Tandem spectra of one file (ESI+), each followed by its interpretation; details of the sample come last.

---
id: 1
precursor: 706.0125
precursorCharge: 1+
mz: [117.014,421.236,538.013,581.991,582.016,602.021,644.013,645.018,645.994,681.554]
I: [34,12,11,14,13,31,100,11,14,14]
assignment: [null,null,null,null,null,null,"C18H20BrFN5O15+ loss of CH2O3",null,"C18H21BrN3O18+ loss of CHFN2",null]
Result: Best formula C19H21BrFN5O18 as [M+H]+; not identified further. tR 38 s.

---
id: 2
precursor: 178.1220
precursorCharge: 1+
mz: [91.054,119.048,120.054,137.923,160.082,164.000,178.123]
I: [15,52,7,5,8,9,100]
assignment: ["C7H7+ loss of C4H9NO","C8H7O+ loss of C3H9N",null,null,null,null,"C11H16NO+ precursor"]
Result: Composition C11H16NO+; not identified further. tR 161 s.

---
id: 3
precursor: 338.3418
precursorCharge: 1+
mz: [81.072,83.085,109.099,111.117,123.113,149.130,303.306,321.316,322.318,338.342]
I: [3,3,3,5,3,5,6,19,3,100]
assignment: [null,"C6H11+",null,"C8H15+",null,null,"C22H39+ loss of H2O + NH3","C22H41O+ loss of NH3",null,"C22H44NO+ precursor"]
Result: Likely formula C22H43NO ([M+H]+, ion C22H44NO+). Class: Fatty Acyls. tR 506 s.

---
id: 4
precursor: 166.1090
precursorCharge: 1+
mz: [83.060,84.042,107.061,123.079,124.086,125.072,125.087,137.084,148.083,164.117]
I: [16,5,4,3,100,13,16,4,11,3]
assignment: ["C4H7N2+ loss of C3H5N3",null,"C6H7N2+ loss of CH5N3",null,"C6H10N3+ loss of CH2N2",null,null,null,null,null]
Result: Likely formula C7H11N5 ([M+H]+, ion C7H12N5+). Class: Diazines. tR 625 s.
Structure candidates for C7H11N5 [M+H]+, most likely first: 2-(4,6-dimethylpyrimidin-2-yl)guanidine, Cc1cc(C)nc(N=C(N)N)n1, p=0.21; 2-(2,6-dimethylpyrimidin-4-yl)guanidine, Cc1cc(N=C(N)N)nc(C)n1, p=0.08; other, p=0.71

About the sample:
Instrument: maXis
Study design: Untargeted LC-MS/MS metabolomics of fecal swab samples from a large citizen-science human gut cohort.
Run details: run type: blank
Project: AmericanGut3K dataset
MassIVE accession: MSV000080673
